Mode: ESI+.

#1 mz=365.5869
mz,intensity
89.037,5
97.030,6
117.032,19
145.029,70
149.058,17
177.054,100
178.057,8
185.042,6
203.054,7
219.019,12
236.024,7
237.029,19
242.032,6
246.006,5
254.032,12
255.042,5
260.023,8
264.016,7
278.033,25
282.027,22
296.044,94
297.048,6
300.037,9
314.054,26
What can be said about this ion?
No annotation. Retention time: 3.8 min.

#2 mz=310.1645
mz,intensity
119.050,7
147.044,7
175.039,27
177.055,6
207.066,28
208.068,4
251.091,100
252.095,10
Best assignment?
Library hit: Sinapine; C16H24NO5; [M]+; COc1cc(C=CC(=O)OCC[N+](C)(C)C)cc(OC)c1O. Retention time: 3.1 min.
Peaks:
119.050 C8H7O+
147.044 C9H7O2+ coumaroyl acylium
207.066 C11H11O4+ from *C(=O)C=Cc1cc(OC)c(O)c(OC)c1
251.091 C13H15O5+ from *CCOC(=O)C=Cc1cc(OC)c(O)c(OC)c1

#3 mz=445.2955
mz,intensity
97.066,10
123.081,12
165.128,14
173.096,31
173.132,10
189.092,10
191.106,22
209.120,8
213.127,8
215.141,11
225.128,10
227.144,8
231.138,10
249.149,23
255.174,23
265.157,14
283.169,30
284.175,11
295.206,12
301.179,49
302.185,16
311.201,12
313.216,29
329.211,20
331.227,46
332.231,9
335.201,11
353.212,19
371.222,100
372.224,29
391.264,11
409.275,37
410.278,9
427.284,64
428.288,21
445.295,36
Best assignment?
The ion is C27H41O5+. Likely class: Steroids and steroid derivatives. Retention time: 3.9 min.
Peaks:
123.081 C8H11O+
165.128 C11H17O+
173.096 C12H13O+
173.132 C13H17+
191.106 C12H15O2+
213.127 C15H17O+
225.128 C16H17O+
231.138 C15H19O2+
249.149 C15H21O3+
255.174 C18H23O+
283.169 C19H23O2+
295.206 C21H27O+
301.179 C19H25O3+
311.201 C21H27O2+
313.216 C21H29O2+
329.211 C21H29O3+
331.227 C21H31O3+
371.222 C23H31O4+ loss of C4H10O
391.264 C27H35O2+ loss of 3 H2O
427.284 C27H39O4+ loss of H2O
445.295 precursor

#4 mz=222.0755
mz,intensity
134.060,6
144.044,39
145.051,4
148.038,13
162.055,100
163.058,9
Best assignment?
Ion C11H12NO4+, likely [M+H]+ of C11H11NO4; structure open. Likely class: Indoles and derivatives. Retention time: 3.5 min.
Structure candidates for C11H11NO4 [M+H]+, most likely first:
Methyl 5-hydroxyoxindole-3-acetate, COC(=O)CC1C(=O)Nc2ccc(O)cc21, p=0.11
3,5-dihydroxy-3-(2-oxopropyl)-1H-indol-2-one, CC(=O)CC1(O)C(=O)Nc2ccc(O)cc21, p=0.05
other, p=0.84
Peaks:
134.060 C8H8NO+ loss of C3H4O3
144.044 C9H6NO+ loss of C2H6O3
148.038 C8H6NO2+ loss of C3H6O2
162.055 C9H8NO2+ loss of C2H4O2

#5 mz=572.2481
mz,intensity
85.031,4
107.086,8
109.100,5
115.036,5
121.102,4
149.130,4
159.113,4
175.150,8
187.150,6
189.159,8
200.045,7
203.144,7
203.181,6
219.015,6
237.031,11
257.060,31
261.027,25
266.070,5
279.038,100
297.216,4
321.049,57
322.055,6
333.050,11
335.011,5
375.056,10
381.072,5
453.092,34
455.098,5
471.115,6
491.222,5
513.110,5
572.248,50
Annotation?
Not annotated. Retention time: 4.6 min.

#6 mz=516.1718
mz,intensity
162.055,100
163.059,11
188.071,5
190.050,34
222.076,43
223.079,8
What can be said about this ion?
The ion is C22H30NO13+. Retention time: 0.9 min.
Peaks:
162.055 C9H8NO2+
188.071 C11H10NO2+
190.050 C10H8NO3+
222.076 C11H12NO4+

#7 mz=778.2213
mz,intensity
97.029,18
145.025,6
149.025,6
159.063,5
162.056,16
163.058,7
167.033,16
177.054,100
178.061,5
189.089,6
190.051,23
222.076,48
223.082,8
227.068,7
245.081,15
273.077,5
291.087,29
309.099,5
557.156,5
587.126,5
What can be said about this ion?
Not annotated. Retention time: 4.1 min.

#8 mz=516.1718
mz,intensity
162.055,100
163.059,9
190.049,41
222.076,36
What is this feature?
The ion is C22H30NO13+. Retention time: 1.1 min.
Peaks:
162.055 C9H8NO2+
190.049 C10H8NO3+
222.076 C11H12NO4+

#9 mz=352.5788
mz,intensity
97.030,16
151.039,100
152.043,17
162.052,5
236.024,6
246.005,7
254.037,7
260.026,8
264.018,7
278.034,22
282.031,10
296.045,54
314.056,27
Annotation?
Not annotated. Retention time: 3.5 min.

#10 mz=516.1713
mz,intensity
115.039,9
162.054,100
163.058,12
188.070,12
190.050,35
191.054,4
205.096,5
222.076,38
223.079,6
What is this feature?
The ion is C22H30NO13+. Retention time: 0.9 min.
Peaks:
115.039 C5H7O3+
162.054 C9H8NO2+
188.070 C11H10NO2+
190.050 C10H8NO3+
222.076 C11H12NO4+

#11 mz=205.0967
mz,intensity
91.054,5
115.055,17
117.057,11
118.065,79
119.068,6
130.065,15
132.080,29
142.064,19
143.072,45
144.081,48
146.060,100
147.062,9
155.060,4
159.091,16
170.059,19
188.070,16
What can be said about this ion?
Neutral formula C11H12N2O2 ([M+H]+); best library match Tryptophan, SMILES NC(Cc1c[nH]c2ccccc12)C(=O)O. Belongs to Organoheterocyclic compounds / Indoles and derivatives. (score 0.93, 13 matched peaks). Retention time: 0.9 min.
Peaks:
91.054 C7H7+
115.055 C9H7+ loss of C2H6N2O2
117.057 C8H7N+•
118.065 C8H8N+ from *c1c[nH]c2ccccc12
130.065 C9H8N+ indolylmethyl (quinolinium)
132.080 C9H10N+ from *Cc1c[nH]c2ccccc12
143.072 C10H9N+•
144.081 C10H10N+ loss of CH3NO2
146.060 C9H8NO+ loss of C2H5NO
159.091 C10H11N2+ tryptophan immonium
188.070 C11H10NO2+ loss of NH3

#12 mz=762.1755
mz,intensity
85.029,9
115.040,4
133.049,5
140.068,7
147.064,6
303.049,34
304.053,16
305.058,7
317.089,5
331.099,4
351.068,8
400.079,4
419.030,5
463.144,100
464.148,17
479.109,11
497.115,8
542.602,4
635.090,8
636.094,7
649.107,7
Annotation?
No annotation. Retention time: 3.7 min.

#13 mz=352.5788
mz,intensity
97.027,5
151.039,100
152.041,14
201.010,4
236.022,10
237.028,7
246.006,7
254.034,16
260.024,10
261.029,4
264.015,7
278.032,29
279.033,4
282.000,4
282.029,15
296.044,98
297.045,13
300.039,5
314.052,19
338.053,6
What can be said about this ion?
Unknown. Retention time: 3.5 min.

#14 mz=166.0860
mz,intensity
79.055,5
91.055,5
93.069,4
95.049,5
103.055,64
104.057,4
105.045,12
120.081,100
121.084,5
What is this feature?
[M+H]+ of Phenylalanine (C9H11NO2); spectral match. NC(Cc1ccccc1)C(=O)O. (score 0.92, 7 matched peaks). Retention time: 0.5 min.
Peaks:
79.055 C6H7+ from *c1ccccc1
91.055 C7H7+ benzyl/tropylium
93.069 C7H9+ from *Cc1ccccc1
95.049 C6H7O+ loss of C3H5NO
103.055 C8H7+ loss of CH5NO2
120.081 C8H10N+ phenylalanine immonium

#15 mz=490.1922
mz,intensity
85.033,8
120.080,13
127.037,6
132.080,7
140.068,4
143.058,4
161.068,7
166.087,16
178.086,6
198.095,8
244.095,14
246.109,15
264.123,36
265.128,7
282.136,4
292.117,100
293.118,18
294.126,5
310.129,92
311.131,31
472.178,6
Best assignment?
Ion C21H32NO12+, likely [M+H]+ of C21H31NO12; structure open. Retention time: 0.5 min.
Structure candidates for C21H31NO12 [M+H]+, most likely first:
O=C(O)C(Cc1ccccc1)NCC1(O)OCC(O)C(OC2OC(CO)C(O)C(O)C2O)C1O, p=0.24
O=C(O)C(Cc1ccccc1)NCC1(O)OC(CO)C(OC2OC(CO)C(O)C(O)C2O)C1O (in silico), p=0.06
other, p=0.70
Peaks:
120.080 C8H10N+
132.080 C9H10N+
178.086 C10H12NO2+
244.095 C11H16O6+•
264.123 C14H18NO4+
292.117 C15H18NO5+
310.129 C15H20NO6+

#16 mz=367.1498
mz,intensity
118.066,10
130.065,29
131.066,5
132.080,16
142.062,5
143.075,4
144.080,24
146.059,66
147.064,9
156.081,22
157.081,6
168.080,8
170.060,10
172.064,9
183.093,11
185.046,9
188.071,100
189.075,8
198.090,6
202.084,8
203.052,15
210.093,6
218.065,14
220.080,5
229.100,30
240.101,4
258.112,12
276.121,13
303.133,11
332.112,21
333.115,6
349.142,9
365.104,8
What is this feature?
[M+H]+ of C17H22N2O7. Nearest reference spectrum 1-beta-D-Glucopyranosyl-L-tryptophan, NC(Cc1cn(C2OC(CO)C(O)C(O)C2O)c2ccccc12)C(=O)O; the fit is partial, so an isomer is as likely. Class: Nucleosides, nucleotides, and analogues / Nucleoside and nucleotide analogues. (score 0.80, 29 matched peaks). Retention time: 0.8 min.
Peaks:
118.066 C8H8N+
130.065 C9H8N+
132.080 C9H10N+
146.059 C9H8NO+
156.081 C11H10N+
168.080 C12H10N+
170.060 C11H8NO+
188.071 C11H10NO2+
198.090 C13H12NO+
218.065 C8H12NO6+
240.101 C15H14NO2+
258.112 C15H16NO3+
303.133 C16H19N2O4+ loss of CH2O2 + H2O
332.112 C17H18NO6+ loss of H2O + NH3

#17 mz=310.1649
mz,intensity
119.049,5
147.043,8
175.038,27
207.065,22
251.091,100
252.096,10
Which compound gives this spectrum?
[M]+, C16H24NO5, COc1cc(C=CC(=O)OCC[N+](C)(C)C)cc(OC)c1O, Sinapine [level 2]. Retention time: 3.1 min.
Peaks:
119.049 C8H7O+
147.043 C9H7O2+ coumaroyl acylium
207.065 C11H11O4+ from *C(=O)C=Cc1cc(OC)c(O)c(OC)c1
251.091 C13H15O5+ from *CCOC(=O)C=Cc1cc(OC)c(O)c(OC)c1

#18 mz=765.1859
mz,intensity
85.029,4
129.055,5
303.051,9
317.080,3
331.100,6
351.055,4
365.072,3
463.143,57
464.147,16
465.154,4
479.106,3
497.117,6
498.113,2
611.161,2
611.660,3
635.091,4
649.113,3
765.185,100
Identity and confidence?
quercetin 3-(2G-xylosylrutinoside), CC1OC(OCC2OC(Oc3c(-c4ccc(O)c(O)c4)oc4cc(O)cc(O)c4c3=O)C(OC3OCC(O)C(O)C3O)C(O)C2O)C(O)C(O)C1O or a close isomer (C32H38O20, [M+Na]+). Likely class: Flavonoids. Retention time: 3.7 min.
Structure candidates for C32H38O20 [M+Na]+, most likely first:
Helicianeoide B, CC1OC(Oc2c(-c3ccc(O)c(O)c3)oc3cc(O)cc(O)c3c2=O)C(OC2OC(COC3OCC(O)C(O)C3O)C(O)C(O)C2O)C(O)C1O, p=0.08
quercetin 3-(2G-xylosylrutinoside), CC1OC(OCC2OC(Oc3c(-c4ccc(O)c(O)c4)oc4cc(O)cc(O)c4c3=O)C(OC3OCC(O)C(O)C3O)C(O)C2O)C(O)C(O)C1O, p=0.04
CC1OC(OCC2OC(Oc3c(-c4ccc(O)c(O)c4)oc4cc(O)cc(O)c4c3=O)C(O)C(OC3OCC(O)(CO)C3O)C2O)C(O)C(O)C1O, p=0.04
other, p=0.84
Peaks:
85.029 C4H5O2+
129.055 C6H9O3+
317.080 C20H13O4+
331.100 C12H20NaO9+
351.055 C12H15O12+
365.072 C13H17O12+
465.154 C26H25O8+
611.161 C27H31O16+
765.185 precursor

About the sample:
Source given for the study: food metagenome
MS platform: maXis
Material: food
Extract: ethanol-water
Method: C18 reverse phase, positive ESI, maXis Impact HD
Title: GFOP - Food - Plate1-26;28
